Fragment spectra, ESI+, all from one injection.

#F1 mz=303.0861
strong (>30%): 55.0176 [C3H3O+] 115.0541 [C9H7+] 127.0536 [C10H7+] 128.0607 [C10H8+•] 129.0695 [C10H9+] 145.0643 [C10H9O+] 186.0667 [C12H10O2+•] 214.0623 [C13H10O3+•] 230.0559 [C13H10O4+•] 241.0485 [C14H9O4+ loss of C2H6O2]
Identity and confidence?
Likely formula C16H14O6 ([M+H]+, ion C16H15O6+). RT 412 s.
Candidates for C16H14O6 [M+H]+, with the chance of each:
30% Parasiticol, COc1cc2c(c3oc(=O)cc(CCO)c13)C1C=COC1O2
70% something else

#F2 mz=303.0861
strong (>30%): 257.0807 [C15H13O4+ loss of CH2O2] 303.0863 [C16H15O6+ precursor]
medium (5-30%): 215.0702 [C13H11O3+ loss of C3H4O3] 217.0871 229.0865 [C14H13O3+ loss of C2H2O3] 243.0656 [C14H11O4+ loss of C2H4O2] 245.0812 [C14H13O4+ loss of C2H2O2] 270.0526 [C15H10O5+•] 275.0925 285.0757 [C16H13O5+ loss of H2O]
Best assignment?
Likely formula C16H14O6 ([M+H]+, ion C16H15O6+). RT 413 s.

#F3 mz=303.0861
strong (>30%): 43.0169 [C2H3O+] 115.0535 [C9H7+] 128.0619 [C10H8+•] 158.0724 [C11H10O+•] 185.0590 [C12H9O2+] 188.0471 [C11H8O3+•] 198.0673 [C13H10O2+•] 213.0553 214.0628 [C13H10O3+•] 241.0498 [C14H9O4+ loss of C2H6O2]
Best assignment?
Likely formula C16H14O6 ([M+H]+, ion C16H15O6+). RT 413 s.

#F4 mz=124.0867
strong (>30%): 42.0333 [C2H4N+ loss of C4H6N2] 83.0603 [C4H7N2+ loss of C2H3N] 124.0867 [C6H10N3+ precursor]
medium (5-30%): 56.0487 [C3H6N+ loss of C3H4N2] 66.0323
weak (<5%): 53.9389 55.9329 78.0337 [C5H4N+ loss of CH6N2] 82.0752 83.0886
What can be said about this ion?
Ion formula C6H10N3+; adduct and structure open. RT 415 s.

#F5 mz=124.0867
strong (>30%): 42.0335 [C2H4N+ loss of C4H6N2]
medium (5-30%): 51.0082 56.9643 64.9769 68.0489 [C4H6N+ loss of C2H4N2]
weak (<5%): 42.0584 43.0072
Identity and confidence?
Ion formula C6H10N3+; adduct and structure open. RT 418 s.

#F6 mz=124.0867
strong (>30%): 42.0334 [C2H4N+ loss of C4H6N2] 83.0604 [C4H7N2+ loss of C2H3N] 124.0872 [C6H10N3+ precursor]
medium (5-30%): 51.9383 66.0333 [C4H4N+ loss of C2H6N2]
weak (<5%): 42.0587 43.0543 67.9346 107.0585
Best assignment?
Ion formula C6H10N3+; adduct and structure open. RT 421 s.

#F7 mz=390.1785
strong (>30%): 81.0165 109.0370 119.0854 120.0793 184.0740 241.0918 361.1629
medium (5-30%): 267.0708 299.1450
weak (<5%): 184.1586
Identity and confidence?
Unknown. RT 422 s.

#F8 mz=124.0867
strong (>30%): 124.0867 [C6H10N3+ precursor]
medium (5-30%): 42.0336 [C2H4N+ loss of C4H6N2] 83.0602 [C4H7N2+ loss of C2H3N]
weak (<5%): 42.0643 55.9339 95.9512
Best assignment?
Ion formula C6H10N3+; adduct and structure open. Likely class: Organonitrogen compounds. RT 424 s.

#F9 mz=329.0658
strong (>30%): 329.0663 [C17H13O7+ precursor]
medium (5-30%): 243.0656 [C14H11O4+ loss of C3H2O3] 283.0603 [C16H11O5+ loss of CH2O2] 311.0558 [C17H11O6+ loss of H2O]
weak (<5%): 215.0705 [C13H11O3+] 255.0660 270.0526 282.0528 300.0628 301.0707 [C16H13O6+ loss of CO]
What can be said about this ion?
Likely formula C17H12O7 ([M+H]+, ion C17H13O7+). Likely class: Coumarins and derivatives. RT 430 s.
Candidates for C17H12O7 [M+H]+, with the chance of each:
22% aflatoxin G1, COc1cc2c(c3oc(=O)c4c(c13)CCOC4=O)C1C=COC1O2
21% Aflatoxin M1, COc1cc2c(c3oc(=O)c4c(c13)CCC4=O)C1(O)C=COC1O2
16% Aflatoxin Q1, COc1cc2c(c3oc(=O)c4c(c13)C(O)CC4=O)C1C=COC1O2
5% Aflatoxin B1 exo-8,9-epoxide, COc1cc2c(c3oc(=O)c4c(c13)CCC4=O)C1C(O2)OC2OC21
36% something else

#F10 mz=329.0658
strong (>30%): 200.0469 [C12H8O3+•] 214.0624 [C13H10O3+•] 215.0706 [C13H11O3+] 243.0655 [C14H11O4+ loss of C3H2O3]
medium (5-30%): 199.0392 [C12H7O3+] 227.0697 [C14H11O3+] 240.0419 [C14H8O4+•] 255.0651 [C15H11O4+ loss of C2H2O3] 268.0374 [C15H8O5+•] 283.0604 [C16H11O5+ loss of CH2O2]
Annotation?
Likely formula C17H12O7 ([M+H]+, ion C17H13O7+). Likely class: Coumarins and derivatives. RT 430 s.
Candidates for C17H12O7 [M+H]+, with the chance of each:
24% aflatoxin G1, COc1cc2c(c3oc(=O)c4c(c13)CCOC4=O)C1C=COC1O2
6% Aflatoxin M1, COc1cc2c(c3oc(=O)c4c(c13)CCC4=O)C1(O)C=COC1O2
70% something else

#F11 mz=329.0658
strong (>30%): 329.0659 [C17H13O7+ precursor]
medium (5-30%): 243.0654 [C14H11O4+ loss of C3H2O3] 283.0602 [C16H11O5+ loss of CH2O2] 311.0556 [C17H11O6+ loss of H2O]
weak (<5%): 215.0701 [C13H11O3+] 233.0803 255.0645 [C15H11O4+ loss of C2H2O3] 270.0518 300.0626 301.0710 [C16H13O6+ loss of CO]
What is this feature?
Likely formula C17H12O7 ([M+H]+, ion C17H13O7+). Likely class: Coumarins and derivatives. RT 433 s.
Candidates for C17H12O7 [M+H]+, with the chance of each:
22% aflatoxin G1, COc1cc2c(c3oc(=O)c4c(c13)CCOC4=O)C1C=COC1O2
21% Aflatoxin M1, COc1cc2c(c3oc(=O)c4c(c13)CCC4=O)C1(O)C=COC1O2
16% Aflatoxin Q1, COc1cc2c(c3oc(=O)c4c(c13)C(O)CC4=O)C1C=COC1O2
5% Aflatoxin B1 exo-8,9-epoxide, COc1cc2c(c3oc(=O)c4c(c13)CCC4=O)C1C(O2)OC2OC21
36% something else

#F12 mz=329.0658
strong (>30%): 329.0659 [C17H13O7+ precursor]
medium (5-30%): 243.0653 [C14H11O4+ loss of C3H2O3] 283.0605 [C16H11O5+ loss of CH2O2] 311.0556 [C17H11O6+ loss of H2O]
weak (<5%): 215.0699 [C13H11O3+] 242.0572 255.0661 270.0504 300.0637 301.0708 [C16H13O6+ loss of CO]
Annotation?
Likely formula C17H12O7 ([M+H]+, ion C17H13O7+). Likely class: Coumarins and derivatives. RT 434 s.
Candidates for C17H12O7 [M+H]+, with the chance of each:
22% aflatoxin G1, COc1cc2c(c3oc(=O)c4c(c13)CCOC4=O)C1C=COC1O2
21% Aflatoxin M1, COc1cc2c(c3oc(=O)c4c(c13)CCC4=O)C1(O)C=COC1O2
16% Aflatoxin Q1, COc1cc2c(c3oc(=O)c4c(c13)C(O)CC4=O)C1C=COC1O2
5% Aflatoxin B1 exo-8,9-epoxide, COc1cc2c(c3oc(=O)c4c(c13)CCC4=O)C1C(O2)OC2OC21
36% something else

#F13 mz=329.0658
strong (>30%): 200.0467 [C12H8O3+•] 214.0620 [C13H10O3+•] 215.0698 [C13H11O3+] 243.0652 [C14H11O4+ loss of C3H2O3]
medium (5-30%): 141.0687 [C11H9+] 199.0391 [C12H7O3+] 213.0545 [C13H9O3+] 267.0280 268.0371 [C15H8O5+•] 283.0597 [C16H11O5+ loss of CH2O2]
Best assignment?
Likely formula C17H12O7 ([M+H]+, ion C17H13O7+). Likely class: Coumarins and derivatives. RT 434 s.
Candidates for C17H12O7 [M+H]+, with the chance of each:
24% aflatoxin G1, COc1cc2c(c3oc(=O)c4c(c13)CCOC4=O)C1C=COC1O2
6% Aflatoxin M1, COc1cc2c(c3oc(=O)c4c(c13)CCC4=O)C1(O)C=COC1O2
70% something else

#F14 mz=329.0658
strong (>30%): 329.0658 [C17H13O7+ precursor]
medium (5-30%): 243.0651 [C14H11O4+ loss of C3H2O3] 283.0602 [C16H11O5+ loss of CH2O2] 311.0546 [C17H11O6+ loss of H2O]
weak (<5%): 214.0609 215.0699 [C13H11O3+] 242.0558 270.0514 [C15H10O5+•] 300.0605 301.0693 [C16H13O6+ loss of CO]
Annotation?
Likely formula C17H12O7 ([M+H]+, ion C17H13O7+). Likely class: Coumarins and derivatives. RT 437 s.
Candidates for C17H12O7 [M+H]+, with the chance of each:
22% aflatoxin G1, COc1cc2c(c3oc(=O)c4c(c13)CCOC4=O)C1C=COC1O2
21% Aflatoxin M1, COc1cc2c(c3oc(=O)c4c(c13)CCC4=O)C1(O)C=COC1O2
16% Aflatoxin Q1, COc1cc2c(c3oc(=O)c4c(c13)C(O)CC4=O)C1C=COC1O2
5% Aflatoxin B1 exo-8,9-epoxide, COc1cc2c(c3oc(=O)c4c(c13)CCC4=O)C1C(O2)OC2OC21
36% something else

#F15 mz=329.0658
strong (>30%): 200.0464 [C12H8O3+•] 214.0620 [C13H10O3+•] 215.0706 [C13H11O3+] 243.0653 [C14H11O4+ loss of C3H2O3]
medium (5-30%): 185.0595 [C12H9O2+] 213.0546 [C13H9O3+] 240.0412 [C14H8O4+•] 267.0278 268.0371 [C15H8O5+•] 283.0589 [C16H11O5+ loss of CH2O2]
What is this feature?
Likely formula C17H12O7 ([M+H]+, ion C17H13O7+). Likely class: Coumarins and derivatives. RT 437 s.
Candidates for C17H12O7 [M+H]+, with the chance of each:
24% aflatoxin G1, COc1cc2c(c3oc(=O)c4c(c13)CCOC4=O)C1C=COC1O2
6% Aflatoxin M1, COc1cc2c(c3oc(=O)c4c(c13)CCC4=O)C1(O)C=COC1O2
70% something else

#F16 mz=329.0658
strong (>30%): 329.0658 [C17H13O7+ precursor]
medium (5-30%): 243.0654 [C14H11O4+ loss of C3H2O3] 283.0598 [C16H11O5+ loss of CH2O2] 300.0631 [C16H12O6+•] 301.0705 [C16H13O6+ loss of CO] 311.0559 [C17H11O6+ loss of H2O]
weak (<5%): 214.0603 215.0692 [C13H11O3+] 255.0673 282.0537
Best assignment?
Likely formula C17H12O7 ([M+H]+, ion C17H13O7+). Likely class: Coumarins and derivatives. RT 438 s.
Candidates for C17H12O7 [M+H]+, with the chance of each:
22% aflatoxin G1, COc1cc2c(c3oc(=O)c4c(c13)CCOC4=O)C1C=COC1O2
21% Aflatoxin M1, COc1cc2c(c3oc(=O)c4c(c13)CCC4=O)C1(O)C=COC1O2
16% Aflatoxin Q1, COc1cc2c(c3oc(=O)c4c(c13)C(O)CC4=O)C1C=COC1O2
5% Aflatoxin B1 exo-8,9-epoxide, COc1cc2c(c3oc(=O)c4c(c13)CCC4=O)C1C(O2)OC2OC21
36% something else

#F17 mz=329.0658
strong (>30%): 199.0392 [C12H7O3+] 200.0464 [C12H8O3+•] 214.0613 [C13H10O3+•] 215.0700 [C13H11O3+] 243.0656 [C14H11O4+ loss of C3H2O3]
medium (5-30%): 240.0420 [C14H8O4+•] 255.0640 [C15H11O4+ loss of C2H2O3] 267.0295 268.0381 295.0226
What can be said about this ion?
Likely formula C17H12O7 ([M+H]+, ion C17H13O7+). Likely class: Coumarins and derivatives. RT 438 s.
Candidates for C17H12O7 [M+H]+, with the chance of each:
24% aflatoxin G1, COc1cc2c(c3oc(=O)c4c(c13)CCOC4=O)C1C=COC1O2
6% Aflatoxin M1, COc1cc2c(c3oc(=O)c4c(c13)CCC4=O)C1(O)C=COC1O2
70% something else

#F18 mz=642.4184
strong (>30%): 86.0959 [C5H12N+] 199.1802 [C11H23N2O+]
medium (5-30%): 227.1745 [C12H23N2O2+] 240.1337 [C11H18N3O3+] 241.1197 [C12H13N6+] 286.1389 354.2020 [C17H28N3O5+] 371.2279 [C17H31N4O5+] 399.2230 [C18H31N4O6+] 467.2852 [C23H39N4O6+]
Identity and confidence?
Likely formula C30H52N6O8 ([M+NH4]+, ion C30H56N7O8+). RT 439 s.

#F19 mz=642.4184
strong (>30%): 86.0958 [C5H12N+] 199.1802 [C11H23N2O+] 286.1388 [C12H20N3O5+]
medium (5-30%): 154.1594 [C10H20N+] 183.1122 [C9H15N2O2+] 201.1227 [C9H17N2O3+] 227.1755 [C12H23N2O2+] 267.2430 [C16H31N2O+] 371.2286 [C17H31N4O5+] 399.2216
What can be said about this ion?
Likely formula C30H52N6O8 ([M+NH4]+, ion C30H56N7O8+). RT 440 s.

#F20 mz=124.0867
strong (>30%): 42.0332 [C2H4N+ loss of C4H6N2] 83.0607 [C4H7N2+ loss of C2H3N] 124.0873 [C6H10N3+ precursor]
medium (5-30%): 67.9343 82.9359 84.0565 92.0368 [C5H4N2+•]
weak (<5%): 42.0664 55.9344 66.0338
Best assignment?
Ion formula C6H10N3+; adduct and structure open. RT 443 s.

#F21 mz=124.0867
strong (>30%): 42.0338 [C2H4N+ loss of C4H6N2] 83.0608 [C4H7N2+ loss of C2H3N] 124.0876 [C6H10N3+ precursor]
medium (5-30%): 66.0337 [C4H4N+ loss of C2H6N2] 80.0494 [C5H6N+ loss of CH4N2]
weak (<5%): 42.0588 60.9850 83.1002 107.0587
What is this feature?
Ion formula C6H10N3+; adduct and structure open. RT 445 s.

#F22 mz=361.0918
strong (>30%): 311.0556 [C17H11O6+ loss of CH6O2] 329.0659 [C17H13O7+ loss of CH4O]
medium (5-30%): 243.0650 [C14H11O4+] 283.0601 [C16H11O5+ loss of C2H6O3]
weak (<5%): 215.0699 241.0494 270.0518 301.0717 312.0593 329.1563
Annotation?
Likely formula C18H16O8 ([M+H]+, ion C18H17O8+). RT 447 s.

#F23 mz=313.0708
strong (>30%): 213.0547 [C13H9O3+] 214.0621 [C13H10O3+•] 241.0496 [C14H9O4+ loss of C3H4O2] 269.0448 [C15H9O5+ loss of C2H4O]
medium (5-30%): 185.0595 [C12H9O2+] 186.0671 201.0909 242.0570 [C14H10O4+•] 270.0518 [C15H10O5+•] 285.0757 [C16H13O5+ loss of CO]
What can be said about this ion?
[M+H]+ of Aflatoxin b1 (C17H12O6); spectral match. COc1cc2c(c3oc(=O)c4c(c13)CCC4=O)C1C=COC1O2 Stereochemistry is not determined. Belongs to Coumarins and derivatives. RT 456 s.

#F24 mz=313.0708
strong (>30%): 213.0546 [C13H9O3+] 214.0621 [C13H10O3+•] 241.0494 [C14H9O4+ loss of C3H4O2] 269.0444 [C15H9O5+ loss of C2H4O]
medium (5-30%): 185.0592 [C12H9O2+] 186.0671 [C12H10O2+•] 224.0470 [C14H8O3+•] 242.0573 [C14H10O4+•] 270.0512 [C15H10O5+•] 285.0751 [C16H13O5+ loss of CO]
Identity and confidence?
Level 2: Aflatoxin b1 | C17H12O6 | [M+H]+ | COc1cc2c(c3oc(=O)c4c(c13)CCC4=O)C1C=COC1O2 Stereochemistry is not determined. (Phenylpropanoids and polyketides > Coumarins and derivatives). RT 460 s.

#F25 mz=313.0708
strong (>30%): 213.0542 [C13H9O3+] 214.0623 [C13H10O3+•] 241.0495 [C14H9O4+ loss of C3H4O2] 269.0447 [C15H9O5+ loss of C2H4O]
medium (5-30%): 158.0723 [C11H10O+•] 185.0589 [C12H9O2+] 201.0905 224.0460 [C14H8O3+•] 242.0572 [C14H10O4+•] 270.0510
Annotation?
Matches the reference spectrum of Aflatoxin b1. Formula C17H12O6, ion [M+H]+, structure COc1cc2c(c3oc(=O)c4c(c13)CCC4=O)C1C=COC1O2. Regioisomers cannot be ruled out by MS2. RT 461 s.

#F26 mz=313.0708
strong (>30%): 313.0711 [C17H13O6+ precursor]
medium (5-30%): 257.0811 [C15H13O4+ loss of C2O2] 270.0515 [C15H10O5+•] 284.0667 [C16H12O5+•] 285.0759 [C16H13O5+ loss of CO]
weak (<5%): 241.0494 [C14H9O4+ loss of C3H4O2] 243.0659 253.0483 [C15H9O4+ loss of C2H4O2] 269.0441 [C15H9O5+ loss of C2H4O] 298.0470 [C16H10O6+•]
Which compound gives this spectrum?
Likely formula C17H12O6 ([M+H]+, ion C17H13O6+). RT 463 s.
Candidates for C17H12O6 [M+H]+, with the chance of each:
26% Aflatoxin b1, COc1cc2c(c3oc(=O)c4c(c13)CCC4=O)C1C=COC1O2
74% something else

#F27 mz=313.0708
strong (>30%): 213.0543 [C13H9O3+] 214.0617 [C13H10O3+•] 241.0497 [C14H9O4+ loss of C3H4O2] 269.0440 [C15H9O5+ loss of C2H4O]
medium (5-30%): 115.0541 [C9H7+] 185.0594 [C12H9O2+] 186.0661 [C12H10O2+•] 201.0921 242.0571 [C14H10O4+•] 285.0754 [C16H13O5+ loss of CO]
Which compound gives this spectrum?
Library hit: Aflatoxin b1; C17H12O6; [M+H]+; COc1cc2c(c3oc(=O)c4c(c13)CCC4=O)C1C=COC1O2. Compound class: Phenylpropanoids and polyketides > Coumarins and derivatives. RT 463 s.

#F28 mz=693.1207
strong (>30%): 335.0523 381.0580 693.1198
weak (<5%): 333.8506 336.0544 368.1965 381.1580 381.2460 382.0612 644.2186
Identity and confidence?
Unknown. RT 465 s.

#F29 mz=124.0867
strong (>30%): 42.0330 [C2H4N+ loss of C4H6N2] 83.0604 [C4H7N2+ loss of C2H3N] 124.0870 [C6H10N3+ precursor]
weak (<5%): 41.9282 42.0649 66.0344 [C4H4N+ loss of C2H6N2] 67.9346 83.1075 107.0578
Best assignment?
Ion formula C6H10N3+; adduct and structure open. RT 470 s.

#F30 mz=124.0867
strong (>30%): 42.0335 [C2H4N+ loss of C4H6N2] 83.0606 [C4H7N2+ loss of C2H3N] 124.0872 [C6H10N3+ precursor]
medium (5-30%): 59.0615 107.0592 [C6H7N2+ loss of NH3]
weak (<5%): 42.0593 68.9814 81.9376
Annotation?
Ion formula C6H10N3+; adduct and structure open. RT 472 s.

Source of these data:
Organism or sample type: Aspergillus section Flavi
Instrument: Agilent Quadrupole Time-of-Flight LC/MS
Time: 7 days
Medium: Czapek yeast agar (CYA)
Extract: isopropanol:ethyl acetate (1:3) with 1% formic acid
Material: agar culture plugs
Title: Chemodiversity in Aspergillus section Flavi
